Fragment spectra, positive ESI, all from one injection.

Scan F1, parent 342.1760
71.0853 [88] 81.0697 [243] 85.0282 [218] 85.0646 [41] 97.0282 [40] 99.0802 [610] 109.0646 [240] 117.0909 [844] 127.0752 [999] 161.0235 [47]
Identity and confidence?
C13H28NO9+; most likely C13H24O9 as [M+NH4]+. No structure assigned. (p = 0.96). RT = 3.4 min.
Peak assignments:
  161.0235 = C9H5O3+ loss of C4H23NO6
  127.0752 = C7H11O2+
  117.0909 = C6H13O2+
  109.0646 = C7H9O+
  99.0802 = C6H11O+
  85.0646 = C5H9O+
  85.0282 = C4H5O2+
  81.0697 = C6H9+
  71.0853 = C5H11+

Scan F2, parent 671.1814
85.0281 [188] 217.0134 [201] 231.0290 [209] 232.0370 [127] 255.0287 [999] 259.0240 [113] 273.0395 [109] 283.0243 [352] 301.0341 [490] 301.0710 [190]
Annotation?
Ion formula C29H35O18+; adduct and structure open. (p = 0.94). RT = 3.5 min.
Peak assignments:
  301.0710 = C16H13O6+
  301.0341 = C15H9O7+
  273.0395 = C14H9O6+
  259.0240 = C13H7O6+
  232.0370 = C12H8O5+•
  231.0290 = C12H7O5+
  85.0281 = C4H5O2+

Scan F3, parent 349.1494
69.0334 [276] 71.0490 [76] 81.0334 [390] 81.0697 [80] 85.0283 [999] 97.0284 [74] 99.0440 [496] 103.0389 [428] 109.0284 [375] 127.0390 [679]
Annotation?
Ion formula C15H25O9+; adduct and structure open. (p = 1.00). RT = 3.5 min.
Peak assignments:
  127.0390 = C6H7O3+
  109.0284 = C6H5O2+
  103.0389 = C4H7O3+
  99.0440 = C5H7O2+
  97.0284 = C5H5O2+
  85.0283 = C4H5O2+
  81.0697 = C6H9+
  81.0334 = C5H5O+
  71.0490 = C4H7O+
  69.0334 = C4H5O+
Structure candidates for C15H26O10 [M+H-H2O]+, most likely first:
  CC(C)OC1OC(COC(=O)CC(C)(O)CC(=O)O)C(O)C(O)C1O (0.30)
  CC(C)OC1OC(CO)C(OC(=O)CC(C)(O)CC(=O)O)C(O)C1O (0.07)
  other (0.63)

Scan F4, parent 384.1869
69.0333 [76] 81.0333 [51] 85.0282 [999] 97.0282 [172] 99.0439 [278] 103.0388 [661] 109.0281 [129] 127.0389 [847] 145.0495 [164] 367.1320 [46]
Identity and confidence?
C15H30NO10+; most likely C15H26O10 as [M+NH4]+. No structure assigned. (p = 0.97). RT = 3.5 min.
Peak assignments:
  145.0495 = C6H9O4+
  127.0389 = C6H7O3+
  109.0281 = C6H5O2+
  103.0388 = C4H7O3+
  99.0439 = C5H7O2+
  97.0282 = C5H5O2+
  85.0282 = C4H5O2+
  81.0333 = C5H5O+
  69.0333 = C4H5O+
Structure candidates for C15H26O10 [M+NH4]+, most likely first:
  CC(C)OC1OC(COC(=O)CC(C)(O)CC(=O)O)C(O)C(O)C1O (0.22)
  CC(C)OC1OC(CO)C(OC(=O)CC(C)(O)CC(=O)O)C(O)C1O (0.13)
  other (0.65)

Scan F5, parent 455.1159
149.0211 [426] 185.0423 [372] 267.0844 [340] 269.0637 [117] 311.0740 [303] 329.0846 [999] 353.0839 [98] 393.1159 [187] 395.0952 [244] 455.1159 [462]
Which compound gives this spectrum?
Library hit: Licoagroside B; C18H24O12; [M+Na]+; Cc1occc(=O)c1OC1OC(COC(=O)CC(C)(O)CC(=O)O)C(O)C(O)C1O. Stereochemistry is not determined. RT = 3.5 min.
Peak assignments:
  455.1159 = precursor
  395.0952 = C16H20NaO10+ loss of C2H4O2
  393.1159 = C17H22NaO9+ loss of CH2O3
  353.0839 = C14H18NaO9+ loss of C4H6O3
  329.0846 = C12H18NaO9+ loss of C6H6O3
  311.0740 = C12H16NaO8+ loss of C6H8O4
  269.0637 = C10H14NaO7+ loss of C8H10O5
  267.0844 = C11H16NaO6+ loss of C7H8O6
  185.0423 = C6H10NaO5+
  149.0211 = C6H6NaO3+

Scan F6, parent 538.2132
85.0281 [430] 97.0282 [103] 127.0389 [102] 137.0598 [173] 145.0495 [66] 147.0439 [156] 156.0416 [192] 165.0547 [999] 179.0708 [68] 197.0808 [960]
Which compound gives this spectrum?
C22H36NO14+; most likely C22H32O14 as [M+NH4]+. No structure assigned. (p = 0.95). RT = 3.6 min.
Peak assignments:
  197.0808 = C10H13O4+
  179.0708 = C10H11O3+
  165.0547 = C9H9O3+
  156.0416 = C7H8O4+•
  147.0439 = C9H7O2+
  145.0495 = C6H9O4+
  137.0598 = C8H9O2+
  127.0389 = C6H7O3+
  97.0282 = C5H5O2+
  85.0281 = C4H5O2+

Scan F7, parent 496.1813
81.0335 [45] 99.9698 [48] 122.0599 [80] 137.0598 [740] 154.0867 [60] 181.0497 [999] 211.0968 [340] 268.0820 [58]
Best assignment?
Ion formula C23H30NO11+; adduct and structure open. (p = 0.97). RT = 3.6 min.
Peak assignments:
  268.0820 = C12H14NO6+
  211.0968 = C11H15O4+
  181.0497 = C9H9O4+
  154.0867 = C8H12NO2+
  137.0598 = C8H9O2+
  122.0599 = C7H8NO+
  81.0335 = C5H5O+

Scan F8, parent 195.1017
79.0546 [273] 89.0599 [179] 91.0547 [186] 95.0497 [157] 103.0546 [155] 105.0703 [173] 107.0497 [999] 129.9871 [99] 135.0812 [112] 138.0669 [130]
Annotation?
C11H15O3+; most likely C11H14O3 as [M+H]+. No structure assigned. (p = 0.97). RT = 3.6 min.
Peak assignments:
  138.0669 = C8H10O2+•
  135.0812 = C9H11O+ loss of C2H4O2
  107.0497 = C7H7O+ loss of C4H8O2
  105.0703 = C8H9+ loss of C3H6O3
  103.0546 = C8H7+ loss of C3H8O3
  95.0497 = C6H7O+ loss of C5H8O2
  91.0547 = C7H7+ loss of C4H8O3
  79.0546 = C6H7+ loss of C5H8O3

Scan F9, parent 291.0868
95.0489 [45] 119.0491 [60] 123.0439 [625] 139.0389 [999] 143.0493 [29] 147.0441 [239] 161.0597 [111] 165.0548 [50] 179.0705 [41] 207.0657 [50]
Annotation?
C15H14O6, seen as [M+H]+. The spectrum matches epicatechin, Oc1cc(O)c2c(c1)OC(c1ccc(O)c(O)c1)C(O)C2 (MSI level 2). Alternative with the same formula: 3`,4,4`,5,7-Pentahydroxyflavan (Oc1cc(O)c2c(c1)OC(c1ccc(O)c(O)c1)CC2O). RT = 3.8 min.
Peak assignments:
  207.0657 = C11H11O4+ loss of C4H4O2
  179.0705 = C10H11O3+ loss of C5H4O3
  165.0548 = C9H9O3+ loss of C6H6O3
  161.0597 = C10H9O2+ loss of C5H6O4
  147.0441 = C9H7O2+ loss of C6H8O4
  143.0493 = C10H7O+ loss of C5H8O5
  139.0389 = C7H7O3+ loss of C8H8O3
  123.0439 = C7H7O2+ loss of C8H8O4
  119.0491 = C8H7O+ loss of C7H8O5
  95.0489 = C6H7O+ loss of C9H8O5

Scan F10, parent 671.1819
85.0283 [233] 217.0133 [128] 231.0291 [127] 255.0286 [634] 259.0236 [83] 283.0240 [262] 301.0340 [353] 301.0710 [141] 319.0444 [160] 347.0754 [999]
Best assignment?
Ion formula C29H35O18+; adduct and structure open. (p = 0.94). RT = 3.8 min.
Peak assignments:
  347.0754 = C17H15O8+
  319.0444 = C15H11O8+
  301.0710 = C16H13O6+
  301.0340 = C15H9O7+
  259.0236 = C13H7O6+
  231.0291 = C12H7O5+
  85.0283 = C4H5O2+

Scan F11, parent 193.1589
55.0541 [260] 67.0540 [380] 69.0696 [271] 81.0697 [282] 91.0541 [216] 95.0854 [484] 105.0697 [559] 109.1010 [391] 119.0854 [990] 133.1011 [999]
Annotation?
Ion formula C13H21O+; adduct and structure open. (p = 0.99). RT = 3.8 min.
Peak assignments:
  133.1011 = C10H13+ loss of C3H8O
  119.0854 = C9H11+ loss of C4H10O
  109.1010 = C8H13+ loss of C5H8O
  105.0697 = C8H9+ loss of C5H12O
  95.0854 = C7H11+ loss of C6H10O
  91.0541 = C7H7+ loss of C6H14O
  81.0697 = C6H9+ loss of C7H12O
  69.0696 = C5H9+ loss of C8H12O
  67.0540 = C5H7+ loss of C8H14O
  55.0541 = C4H7+ loss of C9H14O

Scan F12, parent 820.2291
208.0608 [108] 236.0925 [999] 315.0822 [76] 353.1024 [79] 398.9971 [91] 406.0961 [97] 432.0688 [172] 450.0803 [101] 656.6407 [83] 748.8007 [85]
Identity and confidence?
Unknown. RT = 3.9 min

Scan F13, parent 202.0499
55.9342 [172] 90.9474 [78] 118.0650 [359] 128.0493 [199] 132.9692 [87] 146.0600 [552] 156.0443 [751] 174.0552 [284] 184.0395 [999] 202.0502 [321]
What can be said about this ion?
C11H8NO3+; most likely C11H7NO3 as [M+H]+. No structure assigned. (p = 0.92). RT = 3.9 min.
Peak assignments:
  202.0502 = precursor
  184.0395 = C11H6NO2+ loss of H2O
  174.0552 = C10H8NO2+ loss of CO
  156.0443 = C10H6NO+ loss of CH2O2
  146.0600 = C9H8NO+ loss of C2O2
  128.0493 = C9H6N+ loss of C2H2O3
  118.0650 = C8H8N+ loss of C3O3

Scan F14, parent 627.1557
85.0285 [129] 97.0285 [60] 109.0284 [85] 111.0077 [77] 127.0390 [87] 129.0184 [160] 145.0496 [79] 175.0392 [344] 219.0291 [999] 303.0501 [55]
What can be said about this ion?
Ion formula C27H31O17+; adduct and structure open. (p = 0.93). RT = 3.9 min.
Peak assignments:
  303.0501 = C15H11O7+
  219.0291 = C11H7O5+
  175.0392 = C10H7O3+
  145.0496 = C6H9O4+
  129.0184 = C5H5O4+
  127.0390 = C6H7O3+
  111.0077 = C5H3O3+
  109.0284 = C6H5O2+
  97.0285 = C5H5O2+
  85.0285 = C4H5O2+

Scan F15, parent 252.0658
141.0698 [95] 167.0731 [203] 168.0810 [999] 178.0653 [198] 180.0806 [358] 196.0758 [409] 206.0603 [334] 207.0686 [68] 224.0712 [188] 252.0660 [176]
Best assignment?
Ion formula C15H10NO3+; adduct and structure open. (p = 1.00). RT = 3.9 min.
Peak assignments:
  252.0660 = precursor
  224.0712 = C14H10NO2+ loss of CO
  206.0603 = C14H8NO+ loss of CH2O2
  196.0758 = C13H10NO+ loss of C2O2
  180.0806 = C13H10N+ loss of C2O3
  178.0653 = C13H8N+ loss of C2H2O3
  168.0810 = C12H10N+ loss of C3O3
  167.0731 = C12H9N+•

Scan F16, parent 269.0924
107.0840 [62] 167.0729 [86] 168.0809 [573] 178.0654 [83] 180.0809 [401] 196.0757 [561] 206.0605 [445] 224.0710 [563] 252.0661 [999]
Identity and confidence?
Ion formula C15H13N2O3+; adduct and structure open. (p = 1.00). RT = 3.9 min.
Peak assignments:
  252.0661 = C15H10NO3+ loss of NH3
  224.0710 = C14H10NO2+ loss of CH3NO
  206.0605 = C14H8NO+ loss of CH5NO2
  196.0757 = C13H10NO+ loss of C2H3NO2
  180.0809 = C13H10N+ loss of C2H3NO3
  178.0654 = C13H8N+ loss of C2H5NO3
  168.0809 = C12H10N+ loss of C3H3NO3

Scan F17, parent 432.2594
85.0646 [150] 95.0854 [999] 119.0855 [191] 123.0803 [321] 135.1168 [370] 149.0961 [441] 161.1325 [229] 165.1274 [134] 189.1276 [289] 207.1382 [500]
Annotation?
C21H38NO8+; most likely C21H34O8 as [M+NH4]+. No structure assigned. (p = 0.95). RT = 4.0 min.
Peak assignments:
  207.1382 = C13H19O2+
  189.1276 = C13H17O+
  165.1274 = C11H17O+
  161.1325 = C12H17+
  149.0961 = C10H13O+
  135.1168 = C10H15+
  123.0803 = C8H11O+
  119.0855 = C9H11+
  95.0854 = C7H11+
  85.0646 = C5H9O+

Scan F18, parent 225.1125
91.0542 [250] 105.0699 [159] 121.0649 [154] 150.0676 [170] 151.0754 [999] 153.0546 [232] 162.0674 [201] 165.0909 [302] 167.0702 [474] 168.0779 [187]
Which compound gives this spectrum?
Ion formula C12H17O4+; adduct and structure open. (p = 1.00). RT = 4.1 min.
Peak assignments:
  168.0779 = C9H12O3+•
  167.0702 = C9H11O3+ loss of C3H6O
  165.0909 = C10H13O2+ loss of C2H4O2
  162.0674 = C10H10O2+•
  153.0546 = C8H9O3+ loss of C4H8O
  151.0754 = C9H11O2+ loss of C3H6O2
  150.0676 = C9H10O2+•
  121.0649 = C8H9O+ loss of C4H8O3
  105.0699 = C8H9+ loss of C4H8O4
  91.0542 = C7H7+ loss of C5H10O4

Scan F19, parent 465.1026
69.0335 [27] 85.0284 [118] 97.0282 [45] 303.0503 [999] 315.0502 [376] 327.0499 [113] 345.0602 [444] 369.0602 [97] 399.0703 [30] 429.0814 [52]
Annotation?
Ion formula C21H21O12+; adduct and structure open. Class: Flavonoids. (p = 1.00). RT = 4.1 min.
Peak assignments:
  429.0814 = C21H17O10+ loss of 2 H2O
  369.0602 = C19H13O8+ loss of C2H8O4
  345.0602 = C17H13O8+ loss of C4H8O4
  327.0499 = C17H11O7+ loss of C4H10O5
  315.0502 = C16H11O7+ loss of C5H10O5
  303.0503 = C15H11O7+ loss of C6H10O5
  97.0282 = C5H5O2+
  85.0284 = C4H5O2+

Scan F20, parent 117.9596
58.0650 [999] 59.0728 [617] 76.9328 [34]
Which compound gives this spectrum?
No annotation. RT = 4.1 min

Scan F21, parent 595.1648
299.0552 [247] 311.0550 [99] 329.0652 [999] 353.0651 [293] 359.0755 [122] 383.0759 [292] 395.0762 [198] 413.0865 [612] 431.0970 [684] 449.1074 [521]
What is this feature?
Ion formula C27H31O15+; adduct and structure open. (p = 1.00). RT = 4.2 min.
Peak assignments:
  449.1074 = C21H21O11+ loss of C6H10O4
  431.0970 = C21H19O10+ loss of C6H12O5
  413.0865 = C21H17O9+ loss of C6H14O6
  383.0759 = C20H15O8+
  359.0755 = C18H15O8+
  353.0651 = C19H13O7+
  329.0652 = C17H13O7+
  311.0550 = C17H11O6+
  299.0552 = C16H11O6+

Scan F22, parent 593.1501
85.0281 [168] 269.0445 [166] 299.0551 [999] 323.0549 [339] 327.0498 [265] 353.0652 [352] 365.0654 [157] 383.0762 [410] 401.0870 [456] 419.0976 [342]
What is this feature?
C27H29O15+; most likely C27H28O15 as [M+H]+. No structure assigned. (p = 0.93). RT = 4.2 min.
Peak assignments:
  419.0976 = C20H19O10+ loss of C7H10O5
  401.0870 = C20H17O9+ loss of C7H12O6
  383.0762 = C20H15O8+
  365.0654 = C20H13O7+
  353.0652 = C19H13O7+
  327.0498 = C17H11O7+
  323.0549 = C18H11O6+
  299.0551 = C16H11O6+
  269.0445 = C15H9O5+
  85.0281 = C4H5O2+

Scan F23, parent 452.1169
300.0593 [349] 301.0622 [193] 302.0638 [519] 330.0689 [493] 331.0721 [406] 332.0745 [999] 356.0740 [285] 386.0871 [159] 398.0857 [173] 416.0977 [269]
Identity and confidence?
Unassigned. RT = 4.3 min

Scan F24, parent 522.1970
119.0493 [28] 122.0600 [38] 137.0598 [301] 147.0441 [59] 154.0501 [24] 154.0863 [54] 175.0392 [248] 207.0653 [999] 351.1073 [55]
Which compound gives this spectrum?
Ion formula C25H32NO11+; adduct and structure open. (p = 1.00). RT = 4.3 min.
Peak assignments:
  351.1073 = C17H19O8+ loss of C8H13NO3
  207.0653 = C11H11O4+
  175.0392 = C10H7O3+
  154.0863 = C8H12NO2+
  147.0441 = C9H7O2+
  137.0598 = C8H9O2+

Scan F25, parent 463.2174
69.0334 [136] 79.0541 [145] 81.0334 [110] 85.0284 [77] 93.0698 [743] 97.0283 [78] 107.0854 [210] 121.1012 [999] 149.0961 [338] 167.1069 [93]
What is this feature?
Ion formula C21H35O11+; adduct and structure open. (p = 0.96). RT = 4.4 min.
Peak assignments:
  167.1069 = C10H15O2+
  149.0961 = C10H13O+
  121.1012 = C9H13+
  107.0854 = C8H11+
  97.0283 = C5H5O2+
  93.0698 = C7H9+
  85.0284 = C4H5O2+
  81.0334 = C5H5O+
  79.0541 = C6H7+
  69.0334 = C4H5O+

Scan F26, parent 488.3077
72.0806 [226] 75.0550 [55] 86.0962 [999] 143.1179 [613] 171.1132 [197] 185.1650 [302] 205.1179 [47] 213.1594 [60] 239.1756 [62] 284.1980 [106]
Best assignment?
C22H42N5O7+; most likely C22H41N5O7 as [M+H]+. No structure assigned. (p = 0.95). RT = 4.4 min.
Peak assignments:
  239.1756 = C13H23N2O2+
  213.1594 = C11H21N2O2+
  205.1179 = C8H17N2O4+
  185.1650 = C10H21N2O+
  171.1132 = C8H15N2O2+
  143.1179 = C7H15N2O+
  86.0962 = C5H12N+
  75.0550 = C2H7N2O+
  72.0806 = C4H10N+

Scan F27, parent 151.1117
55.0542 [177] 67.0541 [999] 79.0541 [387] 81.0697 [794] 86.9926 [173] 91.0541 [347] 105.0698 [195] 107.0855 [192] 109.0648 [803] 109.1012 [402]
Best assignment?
Ion formula C10H15O+; adduct and structure open. (p = 1.00). RT = 4.4 min.
Peak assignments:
  109.1012 = C8H13+ loss of C2H2O
  109.0648 = C7H9O+ loss of C3H6
  107.0855 = C8H11+ loss of C2H4O
  105.0698 = C8H9+ loss of C2H6O
  91.0541 = C7H7+ loss of C3H8O
  81.0697 = C6H9+ loss of C4H6O
  79.0541 = C6H7+ loss of C4H8O
  67.0541 = C5H7+ loss of C5H8O
  55.0542 = C4H7+ loss of C6H8O

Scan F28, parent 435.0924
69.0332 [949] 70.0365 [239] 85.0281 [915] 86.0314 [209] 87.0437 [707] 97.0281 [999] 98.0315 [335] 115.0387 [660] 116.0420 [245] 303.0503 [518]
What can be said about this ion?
C20H19O11+; most likely C20H18O11 as [M+H]+. No structure assigned. (p = 0.77). RT = 4.4 min.
Peak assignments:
  303.0503 = C15H11O7+ loss of C5H8O4
  115.0387 = C5H7O3+
  97.0281 = C5H5O2+
  87.0437 = C4H7O2+
  85.0281 = C4H5O2+
  69.0332 = C4H5O+

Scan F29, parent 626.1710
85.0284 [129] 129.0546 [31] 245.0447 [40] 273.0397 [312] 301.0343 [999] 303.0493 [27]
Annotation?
C27H32NO16+; most likely C27H28O16 as [M+NH4]+. No structure assigned. (p = 0.97). RT = 4.5 min.
Peak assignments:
  301.0343 = C15H9O7+
  273.0397 = C14H9O6+
  245.0447 = C13H9O5+
  85.0284 = C4H5O2+

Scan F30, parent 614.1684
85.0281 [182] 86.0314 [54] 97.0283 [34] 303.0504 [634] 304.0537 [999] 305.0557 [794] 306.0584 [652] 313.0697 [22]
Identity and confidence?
No annotation. RT = 4.5 min

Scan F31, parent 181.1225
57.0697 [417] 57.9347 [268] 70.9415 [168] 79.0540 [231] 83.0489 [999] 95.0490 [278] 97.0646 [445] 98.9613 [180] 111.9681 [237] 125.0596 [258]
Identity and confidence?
C11H17O2+; most likely C11H16O2 as [M+H]+. No structure assigned. (p = 0.95). RT = 4.6 min.
Peak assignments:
  125.0596 = C7H9O2+ loss of C4H8
  97.0646 = C6H9O+ loss of C5H8O
  95.0490 = C6H7O+ loss of C5H10O
  83.0489 = C5H7O+ loss of C6H10O
  79.0540 = C6H7+ loss of C5H10O2
  57.0697 = C4H9+ loss of C7H8O2

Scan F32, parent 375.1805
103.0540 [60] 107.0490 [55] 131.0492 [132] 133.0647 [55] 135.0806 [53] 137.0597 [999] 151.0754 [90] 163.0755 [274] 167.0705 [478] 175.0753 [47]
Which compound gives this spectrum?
Ion formula C21H27O6+; adduct and structure open. (p = 1.00). RT = 4.8 min.
Peak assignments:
  175.0753 = C11H11O2+
  167.0705 = C9H11O3+
  163.0755 = C10H11O2+
  151.0754 = C9H11O2+
  137.0597 = C8H9O2+
  135.0806 = C9H11O+
  133.0647 = C9H9O+
  131.0492 = C9H7O+
  107.0490 = C7H7O+
  103.0540 = C8H7+
Structure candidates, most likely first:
  COc1cc(CC(CO)C(CO)Cc2cc(OC)c(O)c(OC)c2)ccc1O as [M+H-H2O]+ (0.18)
  COc1cc(CC2COCC2Cc2cc(OC)c(O)c(OC)c2)ccc1O as [M+H]+ (in silico) (0.04)
  other (0.78)

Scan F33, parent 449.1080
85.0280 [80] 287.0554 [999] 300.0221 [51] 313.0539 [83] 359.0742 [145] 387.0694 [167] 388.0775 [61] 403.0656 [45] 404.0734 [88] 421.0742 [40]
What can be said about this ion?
Ion formula C21H21O11+; adduct and structure open. (p = 1.00). RT = 4.8 min.
Peak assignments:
  403.0656 = C19H15O10+ loss of C2H6O
  287.0554 = C15H11O6+ loss of C6H10O5
  85.0280 = C4H5O2+

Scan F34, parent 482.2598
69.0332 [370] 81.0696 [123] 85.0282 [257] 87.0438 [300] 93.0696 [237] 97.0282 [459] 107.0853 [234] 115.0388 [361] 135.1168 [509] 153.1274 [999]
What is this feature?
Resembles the [M+NH4]+ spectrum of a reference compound (CC(O)C=CC1C(C)CC(OC2OC(COC3OCC(O)(CO)C3O)C(O)C(O)C2O)CC1(C)C, m/z 524.3065); the precursor differs by -C3H6. So [M+NH4]+ of C21H36O11. The scaffold is a hypothesis. RT = 4.8 min.
Peak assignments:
  153.1274 = C10H17O+
  135.1168 = C10H15+
  115.0388 = C5H7O3+
  107.0853 = C8H11+
  97.0282 = C5H5O2+
  93.0696 = C7H9+
  87.0438 = C4H7O2+
  85.0282 = C4H5O2+
  81.0696 = C6H9+
  69.0332 = C4H5O+

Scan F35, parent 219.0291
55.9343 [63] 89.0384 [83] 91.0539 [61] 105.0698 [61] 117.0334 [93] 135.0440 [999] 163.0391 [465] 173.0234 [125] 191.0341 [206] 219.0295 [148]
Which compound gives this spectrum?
Ion formula C11H7O5+; adduct and structure open. (p = 0.99). RT = 4.8 min.
Peak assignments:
  219.0295 = precursor
  191.0341 = C10H7O4+ loss of CO
  163.0391 = C9H7O3+ loss of C2O2
  135.0440 = C8H7O2+ loss of C3O3
  117.0334 = C8H5O+ loss of C3H2O4
  89.0384 = C7H5+ loss of C4H2O5

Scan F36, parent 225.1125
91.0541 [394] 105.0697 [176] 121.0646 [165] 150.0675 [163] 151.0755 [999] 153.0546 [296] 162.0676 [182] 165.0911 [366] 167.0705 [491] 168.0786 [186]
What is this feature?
Ion formula C12H17O4+; adduct and structure open. (p = 1.00). RT = 4.8 min.
Peak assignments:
  168.0786 = C9H12O3+•
  167.0705 = C9H11O3+ loss of C3H6O
  165.0911 = C10H13O2+ loss of C2H4O2
  162.0676 = C10H10O2+•
  153.0546 = C8H9O3+ loss of C4H8O
  151.0755 = C9H11O2+ loss of C3H6O2
  150.0675 = C9H10O2+•
  121.0646 = C8H9O+ loss of C4H8O3
  105.0697 = C8H9+ loss of C4H8O4
  91.0541 = C7H7+ loss of C5H10O4

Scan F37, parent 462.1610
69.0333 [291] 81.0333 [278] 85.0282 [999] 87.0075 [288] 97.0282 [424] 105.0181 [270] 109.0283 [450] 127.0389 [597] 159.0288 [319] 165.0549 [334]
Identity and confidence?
C19H28NO12+; most likely C19H24O12 as [M+NH4]+. No structure assigned. (p = 0.97). RT = 4.8 min.
Peak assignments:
  165.0549 = C9H9O3+
  159.0288 = C6H7O5+
  127.0389 = C6H7O3+
  109.0283 = C6H5O2+
  105.0181 = C3H5O4+
  97.0282 = C5H5O2+
  87.0075 = C3H3O3+
  85.0282 = C4H5O2+
  81.0333 = C5H5O+
  69.0333 = C4H5O+

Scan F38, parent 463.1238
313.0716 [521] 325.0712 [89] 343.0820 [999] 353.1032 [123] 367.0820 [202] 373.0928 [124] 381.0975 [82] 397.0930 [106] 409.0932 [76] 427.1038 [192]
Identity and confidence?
Ion formula C22H23O11+; adduct and structure open. (p = 1.00). RT = 4.9 min.
Peak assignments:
  381.0975 = C21H17O7+ loss of CH6O4
  367.0820 = C20H15O7+ loss of C2H8O4
  343.0820 = C18H15O7+ loss of C4H8O4
  325.0712 = C18H13O6+ loss of C4H10O5

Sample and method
Sample origin: Piper
MS platform: Orbitrap ID-X
Preparation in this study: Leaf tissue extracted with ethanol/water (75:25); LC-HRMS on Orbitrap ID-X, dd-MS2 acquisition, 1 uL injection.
Material: leaf
Method: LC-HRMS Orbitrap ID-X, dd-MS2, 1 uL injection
Extract: ethanol/water 75:25
Project: Piper Plants LC-HRMS Screening
Tags: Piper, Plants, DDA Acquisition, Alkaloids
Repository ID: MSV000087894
